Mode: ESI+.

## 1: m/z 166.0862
• 91.0547, 45 C7H7+ loss of C2H5NO2
• 93.0689, 27
• 102.0458, 31
• 103.0541, 982 C8H7+ loss of CH5NO2
• 104.0571, 104
• 118.0649, 40
• 119.0710, 41
• 120.0809, 999 C8H10N+ loss of CH2O2
• 121.0837, 112
ID: The ion is C9H12NO2+. It comes off at 34 s.

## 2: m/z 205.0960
• 91.0556, 59
• 103.0560, 29
• 115.0539, 297 C9H7+ loss of C2H6N2O2
• 116.0550, 78
• 117.0580, 234
• 118.0646, 946 C8H8N+ from *c1c[nH]c2ccccc12
• 119.0684, 62
• 127.0542, 31 C10H7+ loss of CH6N2O2
• 130.0646, 164 C9H8N+ indolylmethyl (quinolinium)
• 132.0438, 37
• 132.0804, 302 C9H10N+ from *Cc1c[nH]c2ccccc12
• 133.0817, 65
• 142.0636, 298 C10H8N+ loss of CH5NO2
• 143.0731, 751 C10H9N+•
• 144.0433, 121
• 144.0801, 364 C10H10N+ loss of CH3NO2
• 145.0843, 42
• 146.0596, 999 C9H8NO+ loss of C2H5NO
• 147.0619, 106
• 155.0612, 46
• 159.0918, 114 C10H11N2+ tryptophan immonium
• 160.0738, 69
• 160.0965, 39
• 162.0531, 143
• 170.0576, 218
• 171.0643, 35
• 188.0711, 193
• 189.0714, 55
ID: [M+H]+, C11H12N2O2, NC(Cc1c[nH]c2ccccc12)C(=O)O, Tryptophan [level 2]. Belongs to Organoheterocyclic compounds / Indoles and derivatives. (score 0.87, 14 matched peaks). It comes off at 54 s.

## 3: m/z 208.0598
• 67.9110, 24
• 89.1159, 21
• 106.0618, 31
• 116.0495, 156 C8H6N+ loss of C2H4O4
• 117.0540, 50
• 134.0598, 188 C8H8NO+ loss of C2H2O3
• 135.0617, 34
• 142.1560, 22
• 144.0438, 394 C9H6NO+ loss of CH2O2 + H2O
• 145.0461, 77
• 148.0394, 138 C8H6NO2+ loss of C2H4O2
• 149.0402, 40
• 162.0542, 999 C9H8NO2+ loss of CH2O2
• 163.0584, 178
• 190.0466, 31
ID: Ion C10H10NO4+, likely [M+H]+ of C10H9NO4; structure open. Class: Indoles and derivatives. It comes off at 108 s.
Ranked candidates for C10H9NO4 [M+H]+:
  2-(7-hydroxy-2-oxo-1,3-dihydroindol-3-yl)acetic acid, O=C(O)CC1C(=O)Nc2c(O)cccc21, p=14%
  2-(6-hydroxy-2-oxo-1,3-dihydroindol-3-yl)acetic acid, O=C(O)CC1C(=O)Nc2cc(O)ccc21, p=5%
  2-(5-hydroxy-2-oxo-1,3-dihydroindol-3-yl)acetic acid, O=C(O)CC1C(=O)Nc2ccc(O)cc21 (in silico), p=3%
  none of these, p=78%

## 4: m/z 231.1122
• 98.0924, 41
• 115.0521, 35
• 117.0574, 42
• 118.0650, 86 C8H8N+
• 119.0734, 56
• 130.0640, 200 C9H8N+
• 131.0751, 33
• 141.0649, 42
• 142.0657, 41
• 143.0731, 584 C10H9N+•
• 144.0793, 150
• 145.0794, 39
• 146.0595, 139 C9H8NO+ loss of C4H7NO
• 147.0626, 58
• 154.0648, 165 C11H8N+ loss of C2H7NO2
• 155.0653, 42
• 156.0802, 125 C11H10N+ loss of C2H5NO2
• 157.0870, 159 C11H11N+•
• 158.0959, 999 C11H12N+ loss of C2H3NO2
• 159.0995, 167
• 167.0752, 94
• 168.0796, 360 C12H10N+ loss of CH5NO2
• 169.0859, 96
• 170.0575, 56
• 185.1095, 51
• 188.0709, 71 C11H10NO2+ loss of C2H5N
• 196.0762, 57
• 214.0841, 43
ID: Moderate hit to Tetrahydroharman-3-carboxylic acid, c1ccc2[nH]c3c(c2c1)CC(C(=O)O)NC3C; C13H14N2O2 as [M+H]+. The formula is firmer than the structure. (Alkaloids and derivatives > Harmala alkaloids). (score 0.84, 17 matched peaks). It comes off at 122 s.

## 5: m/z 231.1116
• 103.0526, 47
• 115.0522, 93
• 117.0578, 92
• 118.0649, 93 C8H8N+
• 127.0530, 46 C10H7+
• 129.0674, 47
• 130.0641, 295 C9H8N+
• 131.0703, 61
• 132.0795, 78
• 142.0671, 68
• 143.0716, 669 C10H9N+•
• 144.0773, 199
• 146.0614, 103
• 154.0642, 175 C11H8N+ loss of C2H7NO2
• 155.0704, 67
• 156.0806, 190 C11H10N+ loss of C2H5NO2
• 157.0880, 98
• 158.0958, 999 C11H12N+ loss of C2H3NO2
• 159.0976, 232
• 167.0733, 132
• 168.0797, 434 C12H10N+ loss of CH5NO2
• 169.0847, 252
• 170.0586, 42
• 170.0941, 48
• 172.0722, 45
• 186.0558, 57
• 188.0687, 85
• 214.0844, 42
ID: C13H14N2O2, [M+H]+: Tetrahydroharman-3-carboxylic acid or an isomer (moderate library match). CC1NC(C(=O)O)Cc2c1[nH]c1ccccc21. Compound class: Harmala alkaloids. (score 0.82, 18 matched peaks). It comes off at 159 s.

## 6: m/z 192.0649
• 101.0376, 59 C8H5+ loss of C2H5NO3
• 104.0498, 50 C7H6N+ loss of C3H4O3
• 118.0649, 75 C8H8N+ loss of C2H2O3
• 128.0490, 964 C9H6N+ loss of CH2O2 + H2O
• 129.0495, 148
• 132.0441, 196 C8H6NO+ loss of C2H4O2
• 135.0423, 26
• 139.9818, 29
• 146.0600, 999 C9H8NO+ loss of CH2O2
• 147.0625, 104
ID: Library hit: (2-oxo-2,3-dihydro-1H-indol-3-yl)acetic acid; C10H9NO3; [M+H]+; O=C(O)CC1C(O)=Nc2ccccc21. The isomer 2-oxo-1,2,3,4-tetrahydroquinoline-4-carboxylic acid (O=C1CC(C(=O)O)c2ccccc2N1) fits about as well. Compound class: Indoles and derivatives. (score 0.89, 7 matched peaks). It comes off at 177 s.

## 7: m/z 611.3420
• 126.0899, 35
• 177.0985, 31
• 180.1011, 61 C10H14NO2+
• 194.0826, 80
• 285.1575, 31
• 289.1547, 43 C16H21N2O3+
• 293.1866, 33
• 301.1523, 209 C17H21N2O3+
• 302.1594, 38
• 303.1710, 38
• 329.1476, 88 C18H21N2O4+
• 330.1569, 37
• 331.1594, 47 C13H23N4O6+
• 343.1631, 230 C19H23N2O4+
• 344.1734, 536 C22H22N3O+
• 345.1778, 117
• 346.1761, 38
• 361.1717, 36
• 466.2373, 52 C31H32NO3+
• 467.2453, 32
• 468.2474, 999 C26H34N3O5+
• 469.2530, 284
• 470.2543, 107
• 486.2611, 50 C31H36NO4+
• 593.3308, 622 C33H45N4O6+ loss of H2O
• 594.3348, 239
• 595.3393, 46
• 611.3403, 69 C33H47N4O7+ precursor
ID: Ion C33H47N4O7+, likely [M+H]+ of C33H46N4O7; structure open. Class: Tetrapyrroles and derivatives. It comes off at 308 s.
Ranked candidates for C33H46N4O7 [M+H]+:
  CCC1C(C=C2NC(Cc3[nH]c(CC4NC(=O)C(C(C)O)=C4C)c(C)c3CCC(=O)O)=C(CCC(=O)O)C2C)NC(=O)C1C, p=6%
  CC=C1C(O)NC(Cc2[nH]c(C=c3[nH]c(=C(O)C4NC(=O)C(C)C4CC)c(C)c3CCC(=O)O)c(CCC(=O)O)c2C)C1C, p=6%
  none of these, p=88%

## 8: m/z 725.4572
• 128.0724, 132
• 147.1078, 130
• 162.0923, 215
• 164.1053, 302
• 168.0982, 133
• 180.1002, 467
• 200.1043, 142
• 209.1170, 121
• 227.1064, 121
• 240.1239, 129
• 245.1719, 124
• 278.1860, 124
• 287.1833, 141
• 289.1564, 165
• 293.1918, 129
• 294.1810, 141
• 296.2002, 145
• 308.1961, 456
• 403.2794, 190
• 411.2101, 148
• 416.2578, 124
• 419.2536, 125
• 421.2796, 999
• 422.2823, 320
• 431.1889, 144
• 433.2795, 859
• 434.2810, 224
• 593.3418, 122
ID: Not annotated. It comes off at 357 s.

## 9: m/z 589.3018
• 126.0904, 100 C7H12NO+
• 128.0870, 90
• 133.0886, 135
• 168.1019, 120 C9H14NO2+
• 180.1023, 181
• 295.1904, 109
• 299.1394, 177 C17H19N2O3+
• 300.1528, 111 C13H22N3O5+
• 343.1256, 211
• 343.1659, 119 C22H21N3O+•
• 344.1397, 135
• 344.1769, 186 C24H24O2+•
• 346.1870, 90
• 360.1746, 118
• 390.1850, 170
• 392.1953, 158 C23H26N3O3+
• 406.2137, 155
• 421.2409, 127 C21H33N4O5+
• 436.2152, 111 C29H28N2O2+•
• 450.2006, 303 C25H28N3O5+
• 451.2098, 98 C27H31O6+
• 464.2146, 591 C26H30N3O5+
• 465.2204, 868
• 466.2314, 999 C26H32N3O5+
• 467.2322, 372
• 468.2397, 181 C30H32N2O3+•
• 505.2596, 98 C32H33N4O2+ loss of CH8O4
• 589.3020, 511 C33H41N4O6+ precursor
ID: Ion C33H41N4O6+, likely [M+H]+ of C33H40N4O6; structure open. Class: Tetrapyrroles and derivatives. It comes off at 360 s.
Ranked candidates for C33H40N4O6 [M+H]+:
  C=CC1=C(C)C(CC2=NC(=Cc3[nH]c(CC4NC(=O)C(C)=C4CC)c(C)c3CCC(=O)O)C(CCC(=O)O)=C2C)NC1=O, p=30%
  none of these, p=70%

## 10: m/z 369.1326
• 108.0828, 43
• 117.0323, 151 C8H5O+
• 134.0351, 47
• 137.0598, 46 C8H9O2+
• 145.0275, 571 C9H5O2+
• 146.0310, 146
• 149.0599, 88 C9H9O2+
• 150.0659, 31
• 151.0424, 37
• 151.0709, 67
• 155.0885, 43
• 157.1350, 30
• 161.0602, 76
• 166.0856, 33
• 170.0996, 47
• 175.1109, 39
• 176.0738, 32
• 177.0542, 999 C10H9O3+
• 178.0587, 136
• 179.0608, 53
• 213.0518, 37
• 223.0559, 35
• 225.0924, 40
• 253.0841, 51 C16H13O3+
• 304.0364, 47
• 323.1405, 33
• 332.2330, 45
• 367.2731, 34
ID: [M+H]+ of C21H20O6: curcumin, COc1cc(C=CC(=O)CC(=O)C=Cc2ccc(O)c(OC)c2)ccc1O, or an isomer much like it. Class: Diarylheptanoids. It comes off at 373 s.
Ranked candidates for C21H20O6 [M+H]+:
  curcumin, COc1cc(C=CC(=O)CC(=O)C=Cc2ccc(O)c(OC)c2)ccc1O, p=42%
  none of these, p=58%

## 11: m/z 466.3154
• 133.0992, 96
• 145.1016, 94 C11H13+
• 147.1158, 91 C11H15+
• 157.1008, 83 C12H13+
• 158.0796, 272
• 159.1160, 135 C12H15+
• 161.1331, 110
• 171.1162, 87 C13H15+
• 175.1463, 101
• 185.1314, 94 C14H17+
• 199.1480, 248 C15H19+
• 201.1649, 97
• 209.1318, 371 C16H17+
• 210.1378, 94
• 211.1468, 150 C16H19+
• 213.1639, 309 C16H21+
• 225.1635, 150 C17H21+
• 227.1430, 290 C16H19O+
• 227.1783, 205 C17H23+
• 229.1600, 111
• 295.2408, 134
• 319.2403, 411 C24H31+
• 320.2442, 189
• 337.2513, 788 C24H33O+
• 338.2562, 224
• 412.2840, 999 C26H38NO3+ loss of 3 H2O
• 413.2864, 305
• 430.2917, 104
ID: [M+H]+ of glycocholic acid (C26H43NO6); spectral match. CC(CCC(=O)NCC(=O)O)C1CCC2C3C(O)CC4CC(O)CCC4(C)C3CC(O)C12C The isomer glycohyocholic acid (CC(CCC(=O)NCC(=O)O)C1CCC2C3C(O)C(O)C4CC(O)CCC4(C)C3CCC12C) fits about as well. Class: Steroids and steroid derivatives. It comes off at 384 s.

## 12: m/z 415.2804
• 107.0852, 186 C8H11+
• 109.1014, 150 C8H13+
• 121.1019, 154
• 133.0989, 260
• 135.0803, 152 C9H11O+
• 135.1169, 202 C10H15+
• 147.1155, 355 C11H15+
• 149.1313, 234 C11H17+
• 161.1298, 388
• 175.1451, 310
• 181.1207, 120 C11H17O2+
• 187.1511, 248
• 189.1647, 171
• 195.1371, 146 C12H19O2+
• 201.1619, 162
• 203.1774, 112
• 215.1803, 121
• 221.1509, 124 C12H22NaO2+
• 224.1720, 126
• 235.1687, 155 C15H23O2+
• 247.1685, 170 C16H23O2+
• 249.1886, 119
• 261.1822, 229 C15H26NaO2+
• 275.1941, 228
• 339.2716, 275
• 357.2762, 999
• 358.2831, 238
• 415.2800, 459 C24H40NaO4+ precursor
ID: [M+Na]+ of C24H40O4: ChenoDeoxyCholic acid, CC(CCC(=O)O)C1CCC2C3C(O)CC4CC(O)CCC4(C)C3CCC12C, or an isomer much like it. Class: Steroids and steroid derivatives. It comes off at 464 s.
Ranked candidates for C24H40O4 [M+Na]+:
  Deoxycholic acid, CC(CCC(=O)O)C1CCC2C3CCC4CC(O)CCC4(C)C3CC(O)C12C, p=30%
  ChenoDeoxyCholic acid, CC(CCC(=O)O)C1CCC2C3C(O)CC4CC(O)CCC4(C)C3CCC12C, p=6%
  CC(CCC(=O)O)C1CCC2C3CCC4CC(O)CCC4(C)C3C(O)CC12C, p=5%
  Hyodeoxycholic acid, CC(CCC(=O)O)C1CCC2C3CC(O)C4CC(O)CCC4(C)C3CCC12C, p=3%
  none of these, p=56%

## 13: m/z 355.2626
• 105.0665, 246
• 121.1011, 152 C9H13+
• 133.1033, 422
• 135.1155, 154 C10H15+
• 145.1011, 999 C11H13+
• 147.0800, 130 C10H11O+
• 147.1173, 342 C11H15+
• 149.1323, 417 C11H17+
• 153.0962, 140
• 159.1158, 296 C12H15+
• 161.1323, 235 C12H17+
• 169.1022, 159
• 169.1286, 127
• 172.1249, 212 C13H16+•
• 175.1461, 224
• 189.1633, 127 C14H21+
• 199.1455, 231
• 201.1611, 169
• 211.1478, 127 C16H19+
• 213.1641, 133 C16H21+
• 221.1553, 161
• 227.1412, 132 C16H19O+
• 227.1786, 139 C17H23+
• 229.1924, 141
• 247.1718, 170
• 261.1842, 120 C17H25O2+ loss of C7H10
• 309.2586, 613
• 355.2637, 148 C24H35O2+ precursor
ID: The ion is C24H35O2+. May be an in-source fragment. It comes off at 469 s.

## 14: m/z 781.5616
• 145.1010, 56 C11H13+
• 199.1499, 27
• 201.1650, 24
• 213.1602, 34
• 215.1796, 52 C16H23+
• 245.1498, 43
• 259.1685, 34
• 309.2563, 673 C23H33+
• 310.2592, 154
• 319.2402, 39
• 327.2625, 43
• 337.2513, 246 C24H33O+
• 338.2577, 59
• 355.2622, 890 C24H35O2+
• 356.2647, 240
• 357.2712, 26
• 373.2730, 999 C24H37O3+
• 373.3419, 25
• 374.2754, 192
• 375.2802, 43
• 391.1147, 76
• 391.2829, 417 C24H39O4+
• 392.1160, 33
• 392.2881, 148
• 393.2616, 23
• 393.2908, 21
• 413.2666, 180 C26H37O4+
• 414.2659, 45
ID: The ion is C48H77O8+. Class: Steroids and steroid derivatives. It comes off at 471 s.

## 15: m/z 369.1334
• 117.0335, 151 C8H5O+
• 136.0510, 69
• 137.0588, 59 C8H9O2+
• 145.0283, 587 C9H5O2+
• 146.0324, 72
• 149.0592, 96 C9H9O2+
• 151.0388, 25 C8H7O3+
• 151.0753, 83 C9H11O2+
• 161.0592, 210 C10H9O2+
• 162.0629, 24
• 175.0749, 42 C11H11O2+
• 177.0546, 999 C10H9O3+
• 178.0578, 100
• 219.0641, 60 C12H11O4+
• 221.0598, 40 C15H9O2+
• 225.0902, 86 C15H13O2+
• 253.0847, 184 C16H13O3+
• 254.0895, 38
• 285.1114, 179 C17H17O4+ loss of C4H4O2
• 286.1158, 44
ID: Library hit: curcumin; C21H20O6; [M+H]+; COc1cc(C=CC(=O)CC(=O)C=Cc2ccc(O)c(OC)c2)ccc1O. Alternative with the same formula: COc1cc(C=CC(=O)C=C(O)C=Cc2ccc(O)c(OC)c2)ccc1O. Belongs to Phenylpropanoids and polyketides / Diarylheptanoids. It comes off at 472 s.

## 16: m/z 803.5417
• 411.2515, 828 C26H35O4+
• 412.2532, 407
• 413.2657, 999
• 414.2696, 343
• 415.2710, 64
• 431.2762, 28
ID: The ion is C48H76NaO8+. Class: Steroids and steroid derivatives. It comes off at 475 s.

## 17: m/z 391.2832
• 107.0847, 200 C8H11+
• 119.0851, 185 C9H11+
• 121.1005, 215 C9H13+
• 133.1012, 216 C10H13+
• 145.1008, 945 C11H13+
• 147.1168, 950 C11H15+
• 149.1326, 298 C11H17+
• 157.1003, 206 C12H13+
• 159.1165, 433 C12H15+
• 161.1320, 305 C12H17+
• 173.1324, 163 C13H17+
• 199.1467, 541 C15H19+
• 201.1637, 300 C15H21+
• 211.1477, 201
• 213.1640, 472 C16H21+
• 215.1781, 341 C16H23+
• 225.1615, 197
• 227.1804, 247
• 245.1521, 181 C16H21O2+
• 307.2397, 164
• 309.2573, 999 C23H33+ loss of CH6O4
• 310.2604, 220
• 319.2372, 191
• 325.2528, 546
• 326.2545, 307
• 337.2509, 361 C24H33O+ loss of 3 H2O
• 353.2467, 250
• 355.2614, 663 C24H35O2+ loss of 2 H2O
ID: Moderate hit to 12-Ketolithocholic acid, CC(CCC(=O)O)C1CCC2C3CCC4CC(O)CCC4(C)C3CC(=O)C12C; C24H38O4 as [M+H]+. The formula is firmer than the structure. Belongs to Lipids and lipid-like molecules / Steroids and steroid derivatives. It comes off at 480 s.

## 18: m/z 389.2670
• 105.0694, 153 C8H9+
• 107.0830, 225
• 133.1040, 196
• 145.1003, 483 C11H13+
• 146.1035, 210
• 147.1156, 999 C11H15+
• 148.1218, 167
• 157.0971, 213
• 159.1155, 329 C12H15+
• 161.1346, 183
• 165.1284, 158
• 185.1310, 246 C14H17+
• 193.1254, 168
• 197.1311, 162 C15H17+
• 199.1490, 382
• 201.1645, 165
• 211.1467, 237 C16H19+
• 213.1642, 325 C16H21+
• 215.1757, 171
• 243.1388, 192
• 255.2104, 152 C19H27+
• 307.2419, 225 C23H31+ loss of CH6O4
• 309.2404, 148 C19H33O3+ loss of C5H4O
• 325.2527, 896 C23H33O+ loss of CH2O2 + H2O
• 326.2549, 231
• 335.2362, 193 C24H31O+ loss of 3 H2O
• 353.2473, 410 C24H33O2+ loss of 2 H2O
• 371.2570, 201 C24H35O3+ loss of H2O
ID: The ion is C24H37O4+. Class: Steroids and steroid derivatives. It comes off at 484 s.

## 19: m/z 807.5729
• 357.2788, 64 C24H37O2+
• 358.2849, 21
• 413.2657, 999
• 414.2693, 380
• 415.2810, 890
• 416.2846, 262
• 417.2839, 41 C22H41O7+
• 433.2906, 108 C24H42NaO5+
• 434.2943, 51
ID: The ion is C48H80NaO8+. Class: Steroids and steroid derivatives. It comes off at 504 s.

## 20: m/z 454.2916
• 95.0866, 81
• 119.0858, 49 C9H11+
• 123.1127, 44
• 133.0977, 39
• 137.0525, 40
• 141.0661, 44 C4H14O3P+
• 145.1027, 54
• 149.9019, 46
• 151.1236, 41
• 155.0083, 185
• 165.0924, 134
• 166.1638, 41
• 173.0201, 76 C3H10O6P+
• 207.1124, 49
• 216.0556, 101
• 225.0909, 57
• 227.1773, 57
• 228.9724, 41
• 229.0537, 72
• 244.1840, 44
• 246.9031, 40
• 263.2021, 44
• 282.2771, 189 C18H36NO+
• 297.1093, 39
• 305.2572, 54
• 313.2725, 999 C19H37O3+
• 314.2751, 150
• 365.1583, 40
ID: [M+H]+ of LPE 16:0, C21H44NO7P (rule-based lipid annotation). The spectrum gives chain length, not branching or attachment site. It comes off at 543 s.

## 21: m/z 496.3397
• 104.1078, 165
• 105.1096, 59
• 116.0581, 40
• 125.0006, 88
• 131.0832, 49
• 151.1196, 39
• 165.0925, 81
• 184.0734, 999 C5H15NO4P+
• 185.0760, 69
• 195.1004, 41 C11H15O3+
• 199.0293, 61
• 199.1206, 53
• 202.1768, 39
• 203.1407, 55
• 236.1695, 40
• 253.1618, 39
• 265.1221, 54
• 301.1912, 39
• 313.2809, 70
• 317.2158, 43
• 363.1681, 39
• 376.7633, 40
• 404.3074, 43
• 424.1045, 41
• 458.3271, 41
• 466.7359, 41
• 478.3380, 93
• 496.3384, 188 C24H51NO7P+ precursor
ID: lysophosphatidylcholine; LPC 16:0; C24H50NO7P; [M+H]+. It comes off at 549 s.

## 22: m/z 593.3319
• 138.0928, 23
• 180.1012, 468 C10H14NO2+
• 181.1064, 57
• 299.1404, 92
• 300.1402, 52
• 301.1551, 999 C17H21N2O3+
• 302.1594, 202
• 303.1590, 32
• 305.1854, 37
• 470.2556, 22
ID: The ion is C33H45N4O6+. Class: Tetrapyrroles and derivatives. It comes off at 569 s.

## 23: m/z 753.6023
• 109.1009, 40 C8H13+
• 135.1165, 122 C10H15+
• 149.1318, 125 C11H17+
• 151.1107, 40
• 151.1477, 41 C11H19+
• 163.1477, 114 C12H19+
• 167.1065, 36
• 177.1637, 81 C13H21+
• 181.1220, 56 C11H17O2+
• 189.1635, 38
• 191.1783, 46 C14H23+
• 195.1367, 136 C12H19O2+
• 203.1800, 49
• 205.1586, 53 C14H21O+
• 209.1530, 76 C13H21O2+
• 217.1947, 42 C16H25+
• 223.1687, 56 C14H23O2+
• 235.1698, 40
• 245.2251, 52 C18H29+
• 249.1839, 81 C16H25O2+
• 263.1996, 98 C17H27O2+
• 277.2149, 38
• 323.2726, 100 C24H35+
• 341.2836, 181 C24H37O+
• 342.2841, 46
• 359.2943, 999 C24H39O2+
• 360.2970, 265
• 361.3018, 41
ID: The ion is C48H81O6+. Class: Steroids and steroid derivatives. It comes off at 594 s.

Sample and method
Organisms in the study include: Homo sapiens, Rattus norvegicus
Mass spectrometer: maXis
Preparation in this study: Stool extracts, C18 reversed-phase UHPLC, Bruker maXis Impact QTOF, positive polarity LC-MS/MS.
Material: stool
Method: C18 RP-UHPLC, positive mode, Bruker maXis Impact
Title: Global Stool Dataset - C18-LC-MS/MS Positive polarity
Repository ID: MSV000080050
